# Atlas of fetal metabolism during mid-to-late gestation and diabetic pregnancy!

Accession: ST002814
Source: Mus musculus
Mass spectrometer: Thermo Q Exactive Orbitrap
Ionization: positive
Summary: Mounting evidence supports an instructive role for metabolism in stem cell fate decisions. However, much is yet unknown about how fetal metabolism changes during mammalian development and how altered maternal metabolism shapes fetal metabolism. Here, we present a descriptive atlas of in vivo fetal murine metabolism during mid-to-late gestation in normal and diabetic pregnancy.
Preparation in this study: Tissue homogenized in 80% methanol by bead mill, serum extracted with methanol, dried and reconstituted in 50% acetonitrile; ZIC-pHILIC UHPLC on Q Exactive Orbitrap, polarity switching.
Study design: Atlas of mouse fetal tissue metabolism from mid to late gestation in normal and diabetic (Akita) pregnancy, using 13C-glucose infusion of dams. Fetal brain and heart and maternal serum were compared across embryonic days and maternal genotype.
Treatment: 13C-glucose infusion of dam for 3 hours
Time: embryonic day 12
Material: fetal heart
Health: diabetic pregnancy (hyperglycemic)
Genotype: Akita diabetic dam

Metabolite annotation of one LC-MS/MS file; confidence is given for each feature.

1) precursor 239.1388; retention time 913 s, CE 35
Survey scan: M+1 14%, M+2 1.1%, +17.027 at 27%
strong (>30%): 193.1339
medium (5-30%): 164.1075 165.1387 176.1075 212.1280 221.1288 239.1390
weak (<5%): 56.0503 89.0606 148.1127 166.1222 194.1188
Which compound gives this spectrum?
The ion is C12H19N2O3+. Class: Carboxylic acids and derivatives. Confidence 0.98.
Ranked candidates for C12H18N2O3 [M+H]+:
- O=C(O)C1C2CNCC(C2)C2CCCC(=O)N21 4%
- 2-amino-6-(2-formyl-5-methylpyrrol-1-yl)hexanoic acid, Cc1ccc(C=O)n1CCCCC(N)C(=O)O (in silico) 4%
- O=C(O)C1CC2(CN1)CC1(CCCC1)NC2=O 3%
- none of these 89%
Peaks:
- m/z 56.0503 C3H6N+ (loss of C9H13NO3)
- m/z 164.1075 C10H14NO+ (loss of C2H5NO2)
- m/z 165.1387 C10H17N2+ (loss of C2H2O3)
- m/z 176.1075 C11H14NO+ (loss of CH5NO2)
- m/z 193.1339 C11H17N2O+ (loss of CH2O2)
- m/z 194.1188 C11H16NO2+ (loss of CH3NO)
- m/z 212.1280 C11H18NO3+ (loss of HCN)
- m/z 221.1288 C12H17N2O2+ (loss of H2O)
- m/z 239.1390 C12H19N2O3+ precursor

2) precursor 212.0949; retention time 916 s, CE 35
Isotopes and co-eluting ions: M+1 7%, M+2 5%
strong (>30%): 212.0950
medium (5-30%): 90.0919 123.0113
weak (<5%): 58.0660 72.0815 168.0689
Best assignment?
The ion is C7H18NO4S+. Class: Organic sulfonic acids and derivatives. Confidence 1.00.
Peaks:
- m/z 58.0660 C3H8N+ (loss of C4H10O4S)
- m/z 72.0815 C4H10N+ (loss of C3H8O4S)
- m/z 90.0919 C4H12NO+ (loss of C3H6O3S)
- m/z 123.0113 C3H7O3S+ (loss of C4H11NO)
- m/z 168.0689 C5H14NO3S+ (loss of C2H4O)
- m/z 212.0950 C7H18NO4S+ precursor

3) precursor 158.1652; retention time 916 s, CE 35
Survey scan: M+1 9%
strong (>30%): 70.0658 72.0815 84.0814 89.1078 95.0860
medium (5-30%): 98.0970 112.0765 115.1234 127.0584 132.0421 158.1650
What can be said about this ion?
Likely formula C8H19N3 ([M+H]+, ion C8H20N3+). Class: Organonitrogen compounds. Confidence 0.90.
Ranked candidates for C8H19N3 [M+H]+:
- NCC=CCNCCCCN (in silico) 20%
- none of these 80%
Peaks:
- m/z 70.0658 C4H8N+ (loss of C4H12N2)
- m/z 72.0815 C4H10N+ (loss of C4H10N2)
- m/z 84.0814 C5H10N+ (loss of C3H10N2)
- m/z 89.1078 C4H13N2+ (loss of C4H7N)
- m/z 98.0970 C6H12N+ (loss of C2H8N2)
- m/z 115.1234 C6H15N2+ (loss of C2H5N)
- m/z 158.1650 C8H20N3+ precursor

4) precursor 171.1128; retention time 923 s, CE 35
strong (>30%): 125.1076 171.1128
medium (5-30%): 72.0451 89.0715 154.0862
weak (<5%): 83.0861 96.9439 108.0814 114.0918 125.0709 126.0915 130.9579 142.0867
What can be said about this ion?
The ion is C8H15N2O2+. Confidence 0.99.
Ranked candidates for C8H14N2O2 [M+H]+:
- 1,5-diazecane-2,6-dione, O=C1CCCCNC(=O)CCN1 10%
- none of these 90%
Peaks:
- m/z 72.0451 C3H6NO+ (loss of C5H9NO)
- m/z 83.0861 C6H11+ (loss of C2H4N2O2)
- m/z 89.0715 C3H9N2O+ (loss of C5H6O)
- m/z 114.0918 C6H12NO+ (loss of C2H3NO)
- m/z 125.1076 C7H13N2+ (loss of CH2O2)
- m/z 126.0915 C7H12NO+ (loss of CH3NO)
- m/z 142.0867 C7H12NO2+ (loss of CH3N)
- m/z 154.0862 C8H12NO2+ (loss of NH3)
- m/z 171.1128 C8H15N2O2+ precursor

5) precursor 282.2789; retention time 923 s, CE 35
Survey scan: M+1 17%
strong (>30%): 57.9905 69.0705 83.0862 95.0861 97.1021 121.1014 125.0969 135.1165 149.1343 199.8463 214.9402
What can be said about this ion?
The ion is C18H36NO+. Confidence 0.99.
Peaks:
- m/z 69.0705 C5H9+
- m/z 83.0862 C6H11+ (loss of C12H25NO)
- m/z 95.0861 C7H11+ (loss of C11H25NO)
- m/z 97.1021 C7H13+ (loss of C11H23NO)
- m/z 121.1014 C9H13+ (loss of C9H23NO)
- m/z 125.0969 C8H13O+ (loss of C10H23N)
- m/z 135.1165 C10H15+ (loss of C8H21NO)

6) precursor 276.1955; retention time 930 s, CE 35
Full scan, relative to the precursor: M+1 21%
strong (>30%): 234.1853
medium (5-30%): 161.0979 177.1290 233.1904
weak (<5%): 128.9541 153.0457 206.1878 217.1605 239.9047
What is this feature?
The ion is C17H26NO2+. Confidence 0.99.
Peaks:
- m/z 177.1290 C12H17O+ (loss of C5H9NO)
- m/z 217.1605 C15H21O+ (loss of C2H5NO)
- m/z 233.1904 C16H25O+ (loss of HNCO)
- m/z 234.1853 C15H24NO+ (loss of C2H2O)

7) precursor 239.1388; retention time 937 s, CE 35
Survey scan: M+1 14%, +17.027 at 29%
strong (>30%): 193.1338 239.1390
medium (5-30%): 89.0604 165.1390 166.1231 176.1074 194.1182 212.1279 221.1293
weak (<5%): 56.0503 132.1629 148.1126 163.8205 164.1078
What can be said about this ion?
The ion is C12H19N2O3+. Class: Carboxylic acids and derivatives. Confidence 0.98.
Peaks:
- m/z 148.1126 C10H14N+ (loss of C2H5NO3)
- m/z 164.1078 C10H14NO+ (loss of C2H5NO2)
- m/z 165.1390 C10H17N2+ (loss of C2H2O3)
- m/z 166.1231 C10H16NO+ (loss of C2H3NO2)
- m/z 176.1074 C11H14NO+ (loss of CH5NO2)
- m/z 193.1338 C11H17N2O+ (loss of CH2O2)
- m/z 194.1182 C11H16NO2+ (loss of CH3NO)
- m/z 212.1279 C11H18NO3+ (loss of HCN)
- m/z 221.1293 C12H17N2O2+ (loss of H2O)
- m/z 239.1390 C12H19N2O3+ precursor

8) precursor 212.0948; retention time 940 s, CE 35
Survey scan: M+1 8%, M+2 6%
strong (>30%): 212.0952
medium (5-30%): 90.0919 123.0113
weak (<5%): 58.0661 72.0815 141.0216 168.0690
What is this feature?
The ion is C7H18NO4S+. Class: Organic sulfonic acids and derivatives. Confidence 1.00.
Peaks:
- m/z 58.0661 C3H8N+ (loss of C4H10O4S)
- m/z 72.0815 C4H10N+ (loss of C3H8O4S)
- m/z 90.0919 C4H12NO+ (loss of C3H6O3S)
- m/z 123.0113 C3H7O3S+ (loss of C4H11NO)
- m/z 141.0216 C3H9O4S+ (loss of C4H9N)
- m/z 168.0690 C5H14NO3S+ (loss of C2H4O)
- m/z 212.0952 C7H18NO4S+ precursor

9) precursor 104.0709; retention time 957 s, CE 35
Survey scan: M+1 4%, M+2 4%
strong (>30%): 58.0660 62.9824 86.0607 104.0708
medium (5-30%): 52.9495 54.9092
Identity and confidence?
The ion is C4H10NO2+. Confidence 0.97.
Peaks:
- m/z 58.0660 C3H8N+ (loss of CH2O2)
- m/z 86.0607 C4H8NO+ (loss of H2O)
- m/z 104.0708 C4H10NO2+ precursor

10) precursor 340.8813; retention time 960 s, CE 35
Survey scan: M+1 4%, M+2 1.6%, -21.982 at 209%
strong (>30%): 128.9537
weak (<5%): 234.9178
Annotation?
Not annotated.

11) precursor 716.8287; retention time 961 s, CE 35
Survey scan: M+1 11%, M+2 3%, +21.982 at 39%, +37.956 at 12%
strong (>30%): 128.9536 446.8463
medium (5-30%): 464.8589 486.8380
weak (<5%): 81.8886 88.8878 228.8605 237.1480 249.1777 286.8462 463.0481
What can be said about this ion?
Not annotated.

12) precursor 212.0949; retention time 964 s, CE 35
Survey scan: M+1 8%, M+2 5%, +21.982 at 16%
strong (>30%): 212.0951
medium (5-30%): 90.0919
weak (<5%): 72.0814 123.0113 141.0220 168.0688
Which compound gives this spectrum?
The ion is C7H18NO4S+. Class: Organic sulfonic acids and derivatives. Confidence 1.00.
Ranked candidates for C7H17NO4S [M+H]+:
- C[N+](C)(CCO)CCCS(=O)(=O)[O-] 30%
- none of these 70%
Peaks:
- m/z 72.0814 C4H10N+ (loss of C3H8O4S)
- m/z 90.0919 C4H12NO+ (loss of C3H6O3S)
- m/z 123.0113 C3H7O3S+ (loss of C4H11NO)
- m/z 141.0220 C3H9O4S+ (loss of C4H9N)
- m/z 168.0688 C5H14NO3S+ (loss of C2H4O)
- m/z 212.0951 C7H18NO4S+ precursor

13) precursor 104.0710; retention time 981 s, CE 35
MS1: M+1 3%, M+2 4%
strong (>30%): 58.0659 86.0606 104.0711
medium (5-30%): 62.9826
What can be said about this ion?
The ion is C4H10NO2+. Confidence 0.93.
Ranked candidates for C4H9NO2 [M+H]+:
- azetidin-1-ylmethanediol, OC(O)N1CCC1 6%
- 1-hydroxy-1-(methylamino)propan-2-one, CNC(O)C(C)=O 5%
- CN1CC(O)(O)C1 (in silico) 3%
- none of these 86%
Peaks:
- m/z 58.0659 C3H8N+ (loss of CH2O2)
- m/z 86.0606 C4H8NO+ (loss of H2O)
- m/z 104.0711 C4H10NO2+ precursor

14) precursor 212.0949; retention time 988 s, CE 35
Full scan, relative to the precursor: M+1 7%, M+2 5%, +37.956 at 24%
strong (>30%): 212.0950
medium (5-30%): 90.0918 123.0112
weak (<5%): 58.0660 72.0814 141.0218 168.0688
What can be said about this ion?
The ion is C7H18NO4S+. Class: Organic sulfonic acids and derivatives. Confidence 1.00.
Peaks:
- m/z 58.0660 C3H8N+ (loss of C4H10O4S)
- m/z 72.0814 C4H10N+ (loss of C3H8O4S)
- m/z 90.0918 C4H12NO+ (loss of C3H6O3S)
- m/z 123.0112 C3H7O3S+ (loss of C4H11NO)
- m/z 141.0218 C3H9O4S+ (loss of C4H9N)
- m/z 168.0688 C5H14NO3S+ (loss of C2H4O)
- m/z 212.0950 C7H18NO4S+ precursor

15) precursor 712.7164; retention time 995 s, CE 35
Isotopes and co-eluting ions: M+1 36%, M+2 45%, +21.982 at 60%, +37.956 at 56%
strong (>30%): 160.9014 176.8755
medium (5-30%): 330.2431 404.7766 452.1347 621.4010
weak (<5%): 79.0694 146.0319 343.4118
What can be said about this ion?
No confident match or formula.

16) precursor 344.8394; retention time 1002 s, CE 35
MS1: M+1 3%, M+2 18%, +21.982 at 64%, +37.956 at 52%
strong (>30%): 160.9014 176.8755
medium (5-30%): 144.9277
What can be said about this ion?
Not annotated.

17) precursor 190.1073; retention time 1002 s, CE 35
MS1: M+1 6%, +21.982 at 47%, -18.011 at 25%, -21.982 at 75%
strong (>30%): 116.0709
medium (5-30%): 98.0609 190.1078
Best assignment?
The ion is C8H16NO4+. Class: Carboxylic acids and derivatives. Confidence 1.00.
Peaks:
- m/z 98.0609 C5H8NO+ (loss of C3H8O3)
- m/z 116.0709 C5H10NO2+ (loss of C3H6O2)
- m/z 190.1078 C8H16NO4+ precursor

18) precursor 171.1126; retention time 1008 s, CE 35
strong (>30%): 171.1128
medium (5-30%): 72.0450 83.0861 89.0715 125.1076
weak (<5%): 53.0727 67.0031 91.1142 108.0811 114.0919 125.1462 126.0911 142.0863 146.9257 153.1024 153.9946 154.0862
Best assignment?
The ion is C8H15N2O2+. Confidence 0.99.
Ranked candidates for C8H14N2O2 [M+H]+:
- 1,5-diazecane-2,6-dione, O=C1CCCCNC(=O)CCN1 10%
- none of these 90%
Peaks:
- m/z 72.0450 C3H6NO+ (loss of C5H9NO)
- m/z 83.0861 C6H11+ (loss of C2H4N2O2)
- m/z 89.0715 C3H9N2O+ (loss of C5H6O)
- m/z 108.0811 C7H10N+ (loss of CH5NO2)
- m/z 114.0919 C6H12NO+ (loss of C2H3NO)
- m/z 125.1076 C7H13N2+ (loss of CH2O2)
- m/z 126.0911 C7H12NO+ (loss of CH3NO)
- m/z 142.0863 C7H12NO2+ (loss of CH3N)
- m/z 153.1024 C8H13N2O+ (loss of H2O)
- m/z 154.0862 C8H12NO2+ (loss of NH3)
- m/z 171.1128 C8H15N2O2+ precursor

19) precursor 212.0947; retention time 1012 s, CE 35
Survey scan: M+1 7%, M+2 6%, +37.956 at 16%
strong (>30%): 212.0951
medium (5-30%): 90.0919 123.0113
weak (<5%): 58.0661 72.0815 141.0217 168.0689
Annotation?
The ion is C7H18NO4S+. Class: Organic sulfonic acids and derivatives. Confidence 1.00.
Peaks:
- m/z 58.0661 C3H8N+ (loss of C4H10O4S)
- m/z 72.0815 C4H10N+ (loss of C3H8O4S)
- m/z 90.0919 C4H12NO+ (loss of C3H6O3S)
- m/z 123.0113 C3H7O3S+ (loss of C4H11NO)
- m/z 141.0217 C3H9O4S+ (loss of C4H9N)
- m/z 168.0689 C5H14NO3S+ (loss of C2H4O)
- m/z 212.0951 C7H18NO4S+ precursor

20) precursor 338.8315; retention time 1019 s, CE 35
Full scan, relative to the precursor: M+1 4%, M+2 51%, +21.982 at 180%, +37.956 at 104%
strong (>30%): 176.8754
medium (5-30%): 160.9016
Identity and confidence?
Unknown.

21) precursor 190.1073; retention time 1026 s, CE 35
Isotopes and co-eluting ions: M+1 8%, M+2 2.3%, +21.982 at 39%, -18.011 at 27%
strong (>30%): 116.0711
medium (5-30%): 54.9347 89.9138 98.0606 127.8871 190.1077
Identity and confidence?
The ion is C8H16NO4+. Confidence 0.97.
Peaks:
- m/z 98.0606 C5H8NO+ (loss of C3H8O3)
- m/z 116.0711 C5H10NO2+ (loss of C3H6O2)
- m/z 190.1077 C8H16NO4+ precursor

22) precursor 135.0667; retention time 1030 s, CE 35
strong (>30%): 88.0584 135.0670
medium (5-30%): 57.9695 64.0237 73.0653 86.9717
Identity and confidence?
Unknown.
